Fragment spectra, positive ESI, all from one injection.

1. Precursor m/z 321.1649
strong (>30%): 276.1075 [C11H18NO7+ (loss of C2H7N)] 186.0761 [C8H12NO4+ (loss of C5H13NO3)] 168.0656 [C8H10NO3+ (loss of C5H15NO4)] 138.0549 [C7H8NO2+ (loss of C6H17NO5)]
medium (5-30%): 174.1321 173.1285 [C8H17N2O2+ (loss of C5H8O5)] 144.0655 [C6H10NO3+ (loss of C7H15NO4)] 126.0549 [C6H8NO2+ (loss of C7H17NO5)]
weak (<5%): 202.1266 98.0601 [C5H8NO+] 96.0445 86.0965 [C5H12N+] 84.0445
Which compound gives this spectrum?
The ion is C13H25N2O7+. Likely class: Organooxygen compounds. (p = 1.00). RT 0.5 min.

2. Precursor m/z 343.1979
strong (>30%): 230.1137 [C9H16N3O4+ (loss of C6H11NO)] 129.1022 [C6H13N2O+]
medium (5-30%): 343.1979 [precursor] 244.1292 [C10H18N3O4+ (loss of C5H9NO)] 228.1705 [C11H22N3O2+ (loss of C4H5NO3)] 213.0870 [C9H13N2O4+ (loss of C6H14N2O)] 211.1441 [C11H19N2O2+ (loss of C4H8N2O3)] 197.1287 [C10H17N2O2+ (loss of C5H10N2O3)] 196.1081 [C9H14N3O2+ (loss of C6H13NO3)] 183.1492 [C10H19N2O+ (loss of C5H8N2O4)] 155.0815 [C7H11N2O2+ (loss of C8H16N2O3)] 147.0764 [C5H11N2O3+ (loss of C10H16N2O2)] 133.0607 [C4H9N2O3+] 127.0866 [C6H11N2O+] 116.0706 [C5H10NO2+] 86.0966 [C5H12N+] 84.0809 [C5H10N+]
weak (<5%): 326.1725 325.1874 254.1499 [C12H20N3O3+ (loss of C3H7NO2)] 226.1554 215.1388 [C10H19N2O3+ (loss of C5H8N2O2)] 208.1080 181.0973 169.1337 [C9H17N2O+ (loss of C6H10N2O4)] 130.0499 98.0601
Identity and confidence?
C15H27N4O5+; most likely C15H26N4O5 as [M+H]+. No structure assigned. (p = 1.00). RT 0.5 min.

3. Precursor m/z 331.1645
strong (>30%): 166.0864 [C9H12NO2+ (loss of C9H11NO2)] 120.0808 [C8H10N+]
medium (5-30%): 313.1864 197.1283 [C10H17N2O2+ (loss of C8H6O2)] 196.1443 129.0658 [C5H9N2O2+] 90.0550 [C3H8NO2+] 86.0966 [C5H12N+]
weak (<5%): 225.1233 224.1401 214.1555 131.0492 103.0541 84.0446 83.0604
What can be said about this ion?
The ion is C18H23N2O4+. Likely class: Carboxylic acids and derivatives. (p = 1.00). RT 0.6 min.

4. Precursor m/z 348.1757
strong (>30%): 231.0975 [C9H15N2O5+ (loss of C5H11NO2)] 203.1026 [C8H15N2O4+ (loss of C6H11NO3)] 201.1233 [C9H17N2O3+ (loss of C5H9NO4)] 173.1285 [C8H17N2O2+ (loss of C6H9NO5)] 136.0619 86.0965 [C5H12N+]
medium (5-30%): 229.1185 [C10H17N2O4+ (loss of C4H9NO3)] 217.0817 [C8H13N2O5+ (loss of C6H13NO2)] 197.1291 [C10H17N2O2+ (loss of C4H9NO5)] 185.0928 [C8H13N2O3+ (loss of C6H13NO4)] 183.1129 [C9H15N2O2+ (loss of C5H11NO5)] 168.0660 [C8H10NO3+ (loss of C6H16N2O4)] 158.0607 [C10H8NO+ (loss of C4H18N2O6)] 148.0605 [C5H10NO4+] 140.0703 [C7H10NO2+] 130.0505 [C5H8NO3+] 106.0502 [C3H8NO3+] 102.0550 [C4H8NO2+] 101.0716 [C4H9N2O+] 87.0556 [C3H7N2O+] 84.0445 [C4H6NO+]
weak (<5%): 283.0605 251.1358 235.0935 231.1186 225.1236 215.1400 213.0881 166.0876 159.0770 152.0576 141.0665 128.1073 120.0661 118.0865 [C5H12NO2+] 110.0719
Annotation?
C14H26N3O7+; most likely C14H25N3O7 as [M+H]+. No structure assigned. (p = 0.97). RT 0.6 min.
Chance of each structure for C14H25N3O7 [M+H]+: Thr-Glu-Val, CC(C)C(NC(=O)C(CCC(=O)O)NC(=O)C(N)C(C)O)C(=O)O (0.16); Ile-Asp-Thr, CCC(C)C(N)C(=O)NC(CC(=O)O)C(=O)NC(C(=O)O)C(C)O (0.03); none of these (0.81)

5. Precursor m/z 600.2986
strong (>30%): 600.2979 [precursor] 339.2030 [C16H27N4O4+] 321.1922 240.1343 [C11H18N3O3+] 129.1022 [C6H13N2O+] 84.0809 [C5H10N+]
medium (5-30%): 453.2478 436.2180 408.2248 [C19H30N5O5+ (loss of C6H12N2O5)] 311.2069 262.1031 [C9H16N3O6+] 245.0753 [C7H11N5O5+•] 228.0508 222.1245 [C11H16N3O2+] 214.1187 [C9H16N3O3+] 203.0658 [C7H11N2O5+] 195.1125 [C10H15N2O2+] 148.0598 [C5H10NO4+]
weak (<5%): 583.2701 [C25H39N6O10+ (loss of NH3)] 565.2604 [C25H37N6O9+ (loss of H2O + NH3)] 484.2040 [C20H30N5O9+ (loss of C5H12N2O)] 448.1816 361.1703 351.1647 [C15H27O9+] 337.1507 324.1531 309.1531 292.1296 256.1648 [C12H22N3O3+] 244.0922 [C9H14N3O5+] 226.0815 197.0920 [C9H13N2O3+] 185.0564 183.1486 [C10H19N2O+] 169.0970 [C8H13N2O2+] 84.0445 [C4H6NO+]
Identity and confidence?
C25H42N7O10+; most likely C25H41N7O10 as [M+H]+. No structure assigned. Likely class: Peptidomimetics. (p = 0.99). RT 0.6 min.
Chance of each structure for C25H41N7O10 [M+H]+: CC(C)C(NC(=O)C(CCCCN)NC(=O)C1CCC(=O)N1)C(=O)NC(CC(N)=O)C(=O)NC(CCC(=O)O)C(=O)O (in silico) (0.13); none of these (0.87)

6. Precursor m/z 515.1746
strong (>30%): 417.1978 [C17H29N4O8+ (loss of H3PO4)] 399.1871 300.1188 [C12H18N3O6+] 282.1081 [C12H16N3O5+] 256.0926 [C10H14N3O5+] 238.0825 [C10H12N3O4+] 229.1183 [C10H17N2O4+] 153.0660 [C7H9N2O2+]
medium (5-30%): 398.0956 [C12H21N3O10P+ (loss of C5H11NO2)] 373.1714 355.1607 354.0709 272.1237 [C11H18N3O5+] 269.0523 264.0981 [C12H14N3O4+] 254.1132 [C11H16N3O4+] 247.1287 [C10H19N2O5+] 236.1032 [C11H14N3O3+] 228.0976 [C9H14N3O4+] 210.0877 [C9H12N3O3+] 207.0761 [C10H11N2O3+] 183.1129 [C9H15N2O2+] 181.0607 [C8H9N2O3+] 171.0765 [C7H11N2O3+] 143.0815 [C6H11N2O2+] 127.0500 [C5H7N2O2+] 125.0709 [C6H9N2O+] 118.0865 [C5H12NO2+] 102.0550 [C4H8NO2+] 84.0444 [C4H6NO+]
weak (<5%): 231.0977 [C9H15N2O5+] 225.0277 [C5H10N2O6P+] 203.1021 [C8H15N2O4+] 183.1487 130.0497 [C5H8NO3+] 99.0551
Annotation?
C17H32N4O12P+; most likely C17H31N4O12P as [M+H]+. No structure assigned. (p = 0.98). RT 0.6 min.

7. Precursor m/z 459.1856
strong (>30%): 459.1863 [precursor]
medium (5-30%): 441.1776 397.1852 [C19H26N4NaO4+ (loss of CH2O3)] 372.1531 [C17H23N3NaO5+ (loss of C3H5NO2)] 322.1367 [C13H21N3NaO5+ (loss of C7H7NO2)] 275.0997 245.1130 [C10H17N2O5+] 231.1603 [C13H19N4+] 230.1579 229.1549 [C11H21N2O3+] 209.0536 [C7H10N2NaO4+] 178.0593 [C6H9N3NaO2+]
weak (<5%): 368.2769 362.1781 354.1420 [C17H21N3NaO4+ (loss of C3H7NO3)] 337.1130 336.1327 [C17H19N3NaO3+ (loss of C3H9NO4)] 326.1452 313.0103 311.1009 [C15H16N2NaO4+ (loss of C5H12N2O3)] 283.1046 240.0642 225.1207 [C9H18N2NaO3+] 225.0846 [C8H14N2NaO4+] 214.0472 [C10H9NNaO3+] 204.0633 [C9H11NNaO3+] 183.1487 [C10H19N2O+] 138.0524 [C5H9NNaO2+] 129.1020 [C6H13N2O+] 128.0319 [C3H7NNaO3+] 86.0965 [C5H12N+]
What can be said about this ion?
C20H28N4NaO7+; most likely C20H28N4O7 as [M+Na]+. No structure assigned. Likely class: Polypeptides. (p = 0.93). RT 0.7 min.

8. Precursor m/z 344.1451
strong (>30%): 227.1027 [C10H15N2O4+ (loss of C4H7NO3)] 199.1076 [C9H15N2O3+ (loss of C5H7NO4)] 197.0920 [C9H13N2O3+ (loss of C5H9NO4)] 148.0604 [C5H10NO4+ (loss of C9H12N2O3)] 127.0865 [C6H11N2O+] 102.0549 [C4H8NO2+]
medium (5-30%): 344.1443 [precursor] 231.0973 [C9H15N2O5+ (loss of C5H7NO2)] 229.1183 [C10H17N2O4+ (loss of C4H5NO3)] 183.1128 [C9H15N2O2+ (loss of C5H7NO5)] 155.0815 [C7H11N2O2+ (loss of C7H11NO5)] 130.0499 [C5H8NO3+] 118.0863 [C5H12NO2+] 99.0917 [C5H11N2+] 84.0445 [C4H6NO+]
weak (<5%): 326.1344 298.1404 247.1290 [C10H19N2O5+ (loss of C4H3NO2)] 245.1131 85.0398
Which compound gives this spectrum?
C14H22N3O7+; most likely C14H21N3O7 as [M+H]+. No structure assigned. (p = 0.98). RT 0.8 min.

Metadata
Organisms in the study include: Pseudomonas, Bacillus
MS platform: Q Exactive
Medium: LB agar
Time: 96 h
Title: Pseud Bac timecourse 2
